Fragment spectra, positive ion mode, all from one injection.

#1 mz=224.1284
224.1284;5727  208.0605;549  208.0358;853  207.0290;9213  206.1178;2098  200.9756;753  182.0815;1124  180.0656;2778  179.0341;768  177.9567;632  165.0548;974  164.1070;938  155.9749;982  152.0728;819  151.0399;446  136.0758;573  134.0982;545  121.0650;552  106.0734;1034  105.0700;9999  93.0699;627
Composition C12H18NO3+; not identified further. Estimated probability 0.99. Retention time: 0.9 min.
Fragment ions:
  93.0699: C7H9+
  105.0700: C8H9+
  121.0650: C8H9O+
  136.0758: C8H10NO+ (C4H8O2 lost)
  151.0399: C8H7O3+ (C4H11N lost)
  164.1070: C10H14NO+ (C2H4O2 lost)
  165.0548: C9H9O3+ (C3H9N lost)
  180.0656: C9H10NO3+ (C3H8 lost)
  182.0815: C9H12NO3+ (C3H6 lost)
  206.1178: C12H16NO2+ (H2O lost)
  224.1284: C12H18NO3+ precursor

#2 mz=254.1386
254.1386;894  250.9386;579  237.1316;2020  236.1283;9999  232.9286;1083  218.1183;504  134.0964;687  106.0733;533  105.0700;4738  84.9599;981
Ion C13H20NO4+, likely [M+H]+ of C13H19NO4; structure open. Likely class: Benzene and substituted derivatives. Estimated probability 0.91. Retention time: 1.0 min.
Fragment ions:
  105.0700: C8H9+
  134.0964: C9H12N+
  218.1183: C13H16NO2+ (2 H2O lost)
  236.1283: C13H18NO3+ (H2O lost)
  254.1386: C13H20NO4+ precursor

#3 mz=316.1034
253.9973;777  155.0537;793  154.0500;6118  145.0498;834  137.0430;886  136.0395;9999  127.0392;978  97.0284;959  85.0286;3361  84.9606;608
Ion C13H18NO8+, likely [M+H]+ of C13H17NO8; structure open. Estimated probability 0.99. Retention time: 1.0 min.
Fragment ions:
  85.0286: C4H5O2+
  97.0284: C5H5O2+
  127.0392: C6H7O3+
  136.0395: C7H6NO2+
  145.0498: C6H9O4+
  154.0500: C7H8NO3+

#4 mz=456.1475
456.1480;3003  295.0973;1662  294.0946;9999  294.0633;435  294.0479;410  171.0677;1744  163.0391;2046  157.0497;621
Ion C18H27NNaO11+, likely [M+Na]+ of C18H27NO11; structure open. This ion alone may not settle the call. Estimated probability 0.92. Retention time: 1.1 min.
Fragment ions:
  157.0497: C7H9O4+
  163.0391: C9H7O3+
  171.0677: C11H9NO+•
  294.0946: C12H17NNaO6+
  456.1480: C18H27NNaO11+ precursor

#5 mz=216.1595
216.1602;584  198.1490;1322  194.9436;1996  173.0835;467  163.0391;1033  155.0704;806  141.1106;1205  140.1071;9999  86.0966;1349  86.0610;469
Composition C11H22NO3+; not identified further. Estimated probability 0.93. Retention time: 1.1 min.
Fragment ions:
  86.0610: C4H8NO+
  86.0966: C5H12N+
  140.1071: C8H14NO+ (C3H8O2 lost)
  198.1490: C11H20NO2+ (H2O lost)
  216.1602: C11H22NO3+ precursor

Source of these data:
Organism: Zea mays
Acquired on: Q-Exactive
Preparation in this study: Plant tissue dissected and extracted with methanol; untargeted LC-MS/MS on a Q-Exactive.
Extract: methanol
Treatment: untreated control
Material: corn plant tissue
Title: Corn-Bacillus Interaction V
MassIVE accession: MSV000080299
